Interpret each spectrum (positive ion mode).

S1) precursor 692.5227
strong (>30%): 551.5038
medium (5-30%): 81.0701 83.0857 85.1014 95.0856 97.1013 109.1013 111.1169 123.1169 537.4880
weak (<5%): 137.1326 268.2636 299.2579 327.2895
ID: Level 3: PE 32:0 | C37H74NO8P | [M+H]+. Only the total of carbons and double bonds is known. Retention 5.2 min.
Fragment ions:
- 81.0701 C6H9+
- 83.0857 C6H11+
- 85.1014 C6H13+
- 95.0856 C7H11+
- 97.1013 C7H13+
- 109.1013 C8H13+
- 111.1169 C8H15+
- 123.1169 C9H15+
- 137.1326 C10H17+
- 268.2636 C17H34NO+
- 537.4880 C34H65O4+
- 551.5038 C35H67O4+

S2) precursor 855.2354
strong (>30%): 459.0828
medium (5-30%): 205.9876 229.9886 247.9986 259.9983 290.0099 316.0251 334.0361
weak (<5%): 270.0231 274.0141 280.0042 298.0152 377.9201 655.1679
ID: Unknown. Retention 3.1 min.

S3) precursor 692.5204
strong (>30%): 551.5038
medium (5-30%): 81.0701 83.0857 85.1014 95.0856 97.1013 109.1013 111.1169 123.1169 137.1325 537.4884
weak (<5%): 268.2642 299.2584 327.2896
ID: phosphatidylethanolamine; PE 32:0; C37H74NO8P; [M+H]+. Sum composition; the individual chains are not resolved. Retention 5.1 min.
Fragment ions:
- 81.0701 C6H9+
- 83.0857 C6H11+
- 85.1014 C6H13+
- 95.0856 C7H11+
- 97.1013 C7H13+
- 109.1013 C8H13+
- 111.1169 C8H15+
- 123.1169 C9H15+
- 137.1325 C10H17+
- 537.4884 C34H65O4+
- 551.5038 C35H67O4+

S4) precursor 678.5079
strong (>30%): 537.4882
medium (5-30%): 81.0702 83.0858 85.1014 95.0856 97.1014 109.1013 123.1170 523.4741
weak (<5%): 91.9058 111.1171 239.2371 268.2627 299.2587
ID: [M+H]+ of PE 31:0, C36H72NO8P (rule-based lipid annotation). Sum composition; the individual chains are not resolved. Retention 5.2 min.
Fragment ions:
- 81.0702 C6H9+
- 83.0858 C6H11+
- 85.1014 C6H13+
- 95.0856 C7H11+
- 97.1014 C7H13+
- 109.1013 C8H13+
- 111.1171 C8H15+
- 123.1170 C9H15+
- 523.4741 C33H63O4+
- 537.4882 C34H65O4+

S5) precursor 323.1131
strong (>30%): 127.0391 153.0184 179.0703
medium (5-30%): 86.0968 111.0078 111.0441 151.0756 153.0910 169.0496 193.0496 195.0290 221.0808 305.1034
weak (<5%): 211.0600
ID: Ion formula C16H19O7+; adduct and structure open. Retention 2.5 min.
Fragment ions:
- 111.0078 C5H3O3+
- 111.0441 C6H7O2+
- 127.0391 C6H7O3+
- 151.0756 C9H11O2+
- 153.0184 C7H5O4+
- 153.0910 C9H13O2+
- 169.0496 C8H9O4+
- 179.0703 C10H11O3+
- 193.0496 C10H9O4+
- 195.0290 C9H7O5+
- 211.0600 C10H11O5+
- 221.0808 C12H13O4+
- 305.1034 C16H17O6+ loss of H2O

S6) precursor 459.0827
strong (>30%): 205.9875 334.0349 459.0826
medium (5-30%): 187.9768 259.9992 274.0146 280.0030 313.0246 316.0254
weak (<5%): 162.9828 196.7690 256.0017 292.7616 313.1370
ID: Unassigned. Retention 3.3 min.

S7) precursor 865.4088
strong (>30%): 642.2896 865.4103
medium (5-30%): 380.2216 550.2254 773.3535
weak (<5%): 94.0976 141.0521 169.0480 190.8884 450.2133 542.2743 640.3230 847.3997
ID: No annotation. Retention 4.5 min.

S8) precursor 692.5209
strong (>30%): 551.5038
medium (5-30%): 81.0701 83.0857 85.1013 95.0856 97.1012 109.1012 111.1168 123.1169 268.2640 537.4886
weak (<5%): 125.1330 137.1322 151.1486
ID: PE 32:0, C37H74NO8P, [M+H]+; phosphatidylethanolamine by its class-specific fragments. Only the total of carbons and double bonds is known. Retention 5.0 min.
Fragment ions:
- 81.0701 C6H9+
- 83.0857 C6H11+
- 85.1013 C6H13+
- 95.0856 C7H11+
- 97.1012 C7H13+
- 109.1012 C8H13+
- 111.1168 C8H15+
- 123.1169 C9H15+
- 137.1322 C10H17+
- 268.2640 C17H34NO+
- 537.4886 C34H65O4+
- 551.5038 C35H67O4+

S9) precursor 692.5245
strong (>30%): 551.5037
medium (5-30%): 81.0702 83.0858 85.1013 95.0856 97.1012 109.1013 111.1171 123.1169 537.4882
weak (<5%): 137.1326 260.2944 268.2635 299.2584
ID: Level 3: PE 32:0 | C37H74NO8P | [M+H]+. Sum composition; the individual chains are not resolved. Retention 4.9 min.
Fragment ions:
- 81.0702 C6H9+
- 83.0858 C6H11+
- 85.1013 C6H13+
- 95.0856 C7H11+
- 97.1012 C7H13+
- 109.1013 C8H13+
- 111.1171 C8H15+
- 123.1169 C9H15+
- 137.1326 C10H17+
- 268.2635 C17H34NO+
- 537.4882 C34H65O4+
- 551.5037 C35H67O4+

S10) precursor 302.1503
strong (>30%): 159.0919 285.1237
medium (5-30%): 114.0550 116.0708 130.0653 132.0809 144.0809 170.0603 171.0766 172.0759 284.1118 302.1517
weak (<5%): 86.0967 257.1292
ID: Formula C16H19N3O3, ion [M+H]+. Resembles trp-pro (NC(Cc1c[nH]c2ccccc12)C(=O)N1CCCC1C(=O)O) but not peak for peak; possibly an isomer. Retention 2.1 min.
Fragment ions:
- 132.0809 C9H10N+
- 144.0809 C10H10N+
- 159.0919 C10H11N2+
- 170.0603 C11H8NO+
- 257.1292 C15H17N2O2+ loss of CH3NO
- 285.1237 C16H17N2O3+ loss of NH3
- 302.1517 C16H20N3O3+ precursor

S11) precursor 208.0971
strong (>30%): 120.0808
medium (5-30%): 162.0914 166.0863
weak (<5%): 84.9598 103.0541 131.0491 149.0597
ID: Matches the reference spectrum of N-acetylphenylalanine. Formula C11H13NO3, ion [M+H]+, structure CC(=O)NC(Cc1ccccc1)C(=O)O. Retention 2.3 min.
Fragment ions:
- 103.0541 C8H7+
- 120.0808 C8H10N+ phenylalanine immonium
- 131.0491 C9H7O+ loss of C2H7NO2
- 149.0597 C9H9O2+ loss of C2H5NO
- 162.0914 C10H12NO+ loss of CH2O2
- 166.0863 C9H12NO2+ loss of C2H2O

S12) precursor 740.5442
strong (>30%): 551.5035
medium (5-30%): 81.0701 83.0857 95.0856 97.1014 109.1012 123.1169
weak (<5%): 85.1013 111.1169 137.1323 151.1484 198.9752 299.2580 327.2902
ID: phosphatidylglycerol (or its isomer BMP); PG 32:0; C38H75O10P; [M+NH4]+. Only the total of carbons and double bonds is known. Retention 5.2 min.
Fragment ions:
- 81.0701 C6H9+
- 83.0857 C6H11+
- 85.1013 C6H13+
- 95.0856 C7H11+
- 97.1014 C7H13+
- 109.1012 C8H13+
- 123.1169 C9H15+
- 299.2580 C18H35O3+
- 551.5035 C35H67O4+

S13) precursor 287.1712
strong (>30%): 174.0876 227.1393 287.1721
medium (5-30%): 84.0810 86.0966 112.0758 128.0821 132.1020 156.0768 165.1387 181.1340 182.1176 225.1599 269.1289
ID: C12H23N4O4+; most likely C12H22N4O4 as [M+H]+. No structure assigned. Class: Carboxylic acids and derivatives. Retention 2.1 min.
Fragment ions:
- 84.0810 C5H10N+
- 86.0966 C5H12N+
- 112.0758 C6H10NO+
- 128.0821 C5H10N3O+
- 132.1020 C6H14NO2+
- 156.0768 C6H10N3O2+
- 165.1387 C10H17N2+
- 174.0876 C6H12N3O3+
- 181.1340 C10H17N2O+
- 182.1176 C10H16NO2+
- 227.1393 C11H19N2O3+ loss of CH4N2O
- 287.1721 C12H23N4O4+ precursor

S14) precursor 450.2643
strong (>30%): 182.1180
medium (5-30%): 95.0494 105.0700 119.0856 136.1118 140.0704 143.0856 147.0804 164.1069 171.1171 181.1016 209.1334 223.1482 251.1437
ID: Ion formula C28H36NO4+; adduct and structure open. Retention 3.6 min.
Fragment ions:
- 95.0494 C6H7O+
- 105.0700 C8H9+
- 119.0856 C9H11+
- 136.1118 C9H14N+
- 140.0704 C7H10NO2+
- 143.0856 C11H11+
- 147.0804 C10H11O+
- 164.1069 C10H14NO+
- 171.1171 C13H15+
- 181.1016 C14H13+
- 182.1180 C10H16NO2+
- 209.1334 C16H17+
- 223.1482 C17H19+
- 251.1437 C18H19O+

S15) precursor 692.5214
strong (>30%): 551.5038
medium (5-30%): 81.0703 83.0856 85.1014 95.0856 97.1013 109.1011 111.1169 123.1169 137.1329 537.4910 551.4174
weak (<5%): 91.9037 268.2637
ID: Level 3: PE 32:0 | C37H74NO8P | [M+H]+. Only the total of carbons and double bonds is known. Retention 4.8 min.
Fragment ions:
- 81.0703 C6H9+
- 83.0856 C6H11+
- 85.1014 C6H13+
- 95.0856 C7H11+
- 97.1013 C7H13+
- 109.1011 C8H13+
- 111.1169 C8H15+
- 123.1169 C9H15+
- 137.1329 C10H17+
- 268.2637 C17H34NO+
- 537.4910 C34H65O4+
- 551.5038 C35H67O4+

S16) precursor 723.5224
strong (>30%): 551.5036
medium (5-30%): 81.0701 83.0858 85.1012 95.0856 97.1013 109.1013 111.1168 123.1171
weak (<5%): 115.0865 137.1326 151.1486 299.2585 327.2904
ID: C38H76O10P+; most likely C38H75O10P as [M+H]+. No structure assigned. Class: Glycerophospholipids. Retention 5.2 min.
Fragment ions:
- 81.0701 C6H9+
- 83.0858 C6H11+
- 85.1012 C6H13+
- 95.0856 C7H11+
- 97.1013 C7H13+
- 109.1013 C8H13+
- 111.1168 C8H15+
- 123.1171 C9H15+
- 299.2585 C18H35O3+
- 551.5036 C35H67O4+

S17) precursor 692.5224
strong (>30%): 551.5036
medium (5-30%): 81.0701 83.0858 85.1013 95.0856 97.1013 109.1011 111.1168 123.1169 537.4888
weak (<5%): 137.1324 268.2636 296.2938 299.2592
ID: Fragments are those of a phosphatidylethanolamine. Mass fits PE 32:0, C37H74NO8P, as [M+H]+. Only the total of carbons and double bonds is known. Retention 4.9 min.
Fragment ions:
- 81.0701 C6H9+
- 83.0858 C6H11+
- 85.1013 C6H13+
- 95.0856 C7H11+
- 97.1013 C7H13+
- 109.1011 C8H13+
- 111.1168 C8H15+
- 123.1169 C9H15+
- 268.2636 C17H34NO+
- 537.4888 C34H65O4+
- 551.5036 C35H67O4+

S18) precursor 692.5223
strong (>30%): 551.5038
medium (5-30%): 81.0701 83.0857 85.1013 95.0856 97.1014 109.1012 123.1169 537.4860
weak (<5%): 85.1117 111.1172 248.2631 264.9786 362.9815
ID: PE 32:0, C37H74NO8P, [M+H]+; phosphatidylethanolamine by its class-specific fragments. Only the total of carbons and double bonds is known. Retention 4.8 min.
Fragment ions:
- 81.0701 C6H9+
- 83.0857 C6H11+
- 85.1013 C6H13+
- 95.0856 C7H11+
- 97.1014 C7H13+
- 109.1012 C8H13+
- 111.1172 C8H15+
- 123.1169 C9H15+
- 537.4860 C34H65O4+
- 551.5038 C35H67O4+

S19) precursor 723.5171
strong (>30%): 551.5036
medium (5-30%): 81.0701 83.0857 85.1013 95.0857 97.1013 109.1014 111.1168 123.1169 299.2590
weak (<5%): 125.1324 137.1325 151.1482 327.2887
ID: C38H76O10P+; most likely C38H75O10P as [M+H]+. No structure assigned. Class: Glycerophospholipids. Retention 5.3 min.
Fragment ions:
- 81.0701 C6H9+
- 83.0857 C6H11+
- 85.1013 C6H13+
- 95.0857 C7H11+
- 97.1013 C7H13+
- 109.1014 C8H13+
- 111.1168 C8H15+
- 123.1169 C9H15+
- 299.2590 C18H35O3+
- 551.5036 C35H67O4+

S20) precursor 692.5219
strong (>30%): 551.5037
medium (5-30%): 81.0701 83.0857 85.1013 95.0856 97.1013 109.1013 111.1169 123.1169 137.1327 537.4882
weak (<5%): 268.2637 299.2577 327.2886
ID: Level 3: PE 32:0 | C37H74NO8P | [M+H]+. Retention 5.1 min.
Fragment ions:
- 81.0701 C6H9+
- 83.0857 C6H11+
- 85.1013 C6H13+
- 95.0856 C7H11+
- 97.1013 C7H13+
- 109.1013 C8H13+
- 111.1169 C8H15+
- 123.1169 C9H15+
- 137.1327 C10H17+
- 268.2637 C17H34NO+
- 537.4882 C34H65O4+
- 551.5037 C35H67O4+

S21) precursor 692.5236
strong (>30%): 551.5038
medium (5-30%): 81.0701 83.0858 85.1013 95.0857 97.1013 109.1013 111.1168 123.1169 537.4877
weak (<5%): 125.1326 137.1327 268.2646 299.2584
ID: Level 3: PE 32:0 | C37H74NO8P | [M+H]+. Retention 5.0 min.
Fragment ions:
- 81.0701 C6H9+
- 83.0858 C6H11+
- 85.1013 C6H13+
- 95.0857 C7H11+
- 97.1013 C7H13+
- 109.1013 C8H13+
- 111.1168 C8H15+
- 123.1169 C9H15+
- 137.1327 C10H17+
- 268.2646 C17H34NO+
- 537.4877 C34H65O4+
- 551.5038 C35H67O4+

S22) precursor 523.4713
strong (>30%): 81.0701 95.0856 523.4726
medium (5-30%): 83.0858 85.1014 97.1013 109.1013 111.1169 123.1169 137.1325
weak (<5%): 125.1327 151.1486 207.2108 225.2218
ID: Tentative composition C33H63O4+. Retention 5.1 min.
Fragment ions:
- 81.0701 C6H9+
- 83.0858 C6H11+
- 85.1014 C6H13+
- 95.0856 C7H11+
- 97.1013 C7H13+
- 109.1013 C8H13+
- 111.1169 C8H15+
- 123.1169 C9H15+
- 125.1327 C9H17+
- 137.1325 C10H17+
- 151.1486 C11H19+
- 207.2108 C15H27+
- 225.2218 C15H29O+
- 523.4726 C33H63O4+ precursor

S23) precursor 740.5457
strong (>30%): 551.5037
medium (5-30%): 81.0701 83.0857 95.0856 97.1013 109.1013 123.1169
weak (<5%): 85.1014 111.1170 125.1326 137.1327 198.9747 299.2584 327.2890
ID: Level 3: PG 32:0 | C38H75O10P | [M+NH4]+. Retention 5.3 min.
Fragment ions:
- 81.0701 C6H9+
- 83.0857 C6H11+
- 85.1014 C6H13+
- 95.0856 C7H11+
- 97.1013 C7H13+
- 109.1013 C8H13+
- 111.1170 C8H15+
- 123.1169 C9H15+
- 299.2584 C18H35O3+
- 551.5037 C35H67O4+

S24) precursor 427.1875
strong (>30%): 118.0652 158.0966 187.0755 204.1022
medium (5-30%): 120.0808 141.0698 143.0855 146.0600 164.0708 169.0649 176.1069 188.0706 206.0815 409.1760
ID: C23H27N2O6+; most likely C23H26N2O6 as [M+H]+. No structure assigned. Retention 2.7 min.
Fragment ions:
- 118.0652 C8H8N+
- 120.0808 C8H10N+
- 141.0698 C11H9+
- 143.0855 C11H11+
- 146.0600 C9H8NO+
- 158.0966 C11H12N+
- 164.0708 C9H10NO2+
- 169.0649 C12H9O+
- 176.1069 C11H14NO+
- 187.0755 C12H11O2+
- 188.0706 C11H10NO2+
- 204.1022 C12H14NO2+
- 206.0815 C11H12NO3+
- 409.1760 C23H25N2O5+ loss of H2O

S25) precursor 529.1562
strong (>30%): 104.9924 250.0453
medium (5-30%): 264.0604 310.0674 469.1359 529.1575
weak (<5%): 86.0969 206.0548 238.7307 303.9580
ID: Unknown. Retention 2.7 min.

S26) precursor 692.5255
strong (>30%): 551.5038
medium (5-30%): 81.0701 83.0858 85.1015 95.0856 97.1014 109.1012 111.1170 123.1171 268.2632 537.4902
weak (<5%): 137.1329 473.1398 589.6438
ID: Level 3: PE 32:0 | C37H74NO8P | [M+H]+. Sum composition; the individual chains are not resolved. Retention 4.8 min.
Fragment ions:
- 81.0701 C6H9+
- 83.0858 C6H11+
- 85.1015 C6H13+
- 95.0856 C7H11+
- 97.1014 C7H13+
- 109.1012 C8H13+
- 111.1170 C8H15+
- 123.1171 C9H15+
- 137.1329 C10H17+
- 268.2632 C17H34NO+
- 537.4902 C34H65O4+
- 551.5038 C35H67O4+

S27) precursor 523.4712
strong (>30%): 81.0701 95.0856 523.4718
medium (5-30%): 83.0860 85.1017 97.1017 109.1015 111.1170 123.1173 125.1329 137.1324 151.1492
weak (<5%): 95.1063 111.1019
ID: Tentative composition C33H63O4+. Retention 4.9 min.
Fragment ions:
- 81.0701 C6H9+
- 83.0860 C6H11+
- 85.1017 C6H13+
- 95.0856 C7H11+
- 97.1017 C7H13+
- 109.1015 C8H13+
- 111.1170 C8H15+
- 123.1173 C9H15+
- 125.1329 C9H17+
- 137.1324 C10H17+
- 151.1492 C11H19+
- 523.4718 C33H63O4+ precursor

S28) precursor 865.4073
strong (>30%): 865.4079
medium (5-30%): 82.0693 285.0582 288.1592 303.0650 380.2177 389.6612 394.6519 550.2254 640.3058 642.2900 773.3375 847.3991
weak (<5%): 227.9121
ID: No confident match or formula. Retention 4.4 min.

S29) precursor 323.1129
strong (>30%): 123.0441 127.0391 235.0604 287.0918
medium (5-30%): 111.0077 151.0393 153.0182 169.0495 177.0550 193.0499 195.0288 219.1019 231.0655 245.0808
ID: Ion formula C16H19O7+; adduct and structure open. Retention 2.4 min.
Fragment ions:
- 111.0077 C5H3O3+
- 123.0441 C7H7O2+
- 127.0391 C6H7O3+
- 151.0393 C8H7O3+
- 153.0182 C7H5O4+
- 169.0495 C8H9O4+
- 177.0550 C10H9O3+
- 193.0499 C10H9O4+
- 195.0288 C9H7O5+
- 219.1019 C13H15O3+
- 231.0655 C13H11O4+ loss of C3H8O3
- 235.0604 C12H11O5+ loss of C4H8O2
- 245.0808 C14H13O4+ loss of C2H6O3
- 287.0918 C16H15O5+ loss of 2 H2O

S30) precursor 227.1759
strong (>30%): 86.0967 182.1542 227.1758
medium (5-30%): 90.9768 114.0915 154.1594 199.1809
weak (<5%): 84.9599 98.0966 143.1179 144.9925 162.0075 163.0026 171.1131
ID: C12H23N2O2+; most likely C12H22N2O2 as [M+H]+. No structure assigned. Class: Carboxylic acids and derivatives. Retention 3.0 min.
Fragment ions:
- 86.0967 C5H12N+
- 114.0915 C6H12NO+
- 154.1594 C10H20N+ loss of C2H3NO2
- 182.1542 C11H20NO+ loss of CH3NO
- 199.1809 C11H23N2O+ loss of CO
- 227.1758 C12H23N2O2+ precursor
Possible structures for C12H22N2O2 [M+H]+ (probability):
- Cyclo(L-leucyl-leucyl), CC(C)CC1NC(=O)C(CC(C)C)NC1=O 0.51
- Cyclo-(Leu-Ile), CCC(C)C1N=C(O)C(CC(C)C)N=C1O 0.04
- other 0.45

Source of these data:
Organism: Bacillus subtilis
Mass spectrometer: Q Exactive
Dataset: Bacillus-Fungus interaction IV
Keywords: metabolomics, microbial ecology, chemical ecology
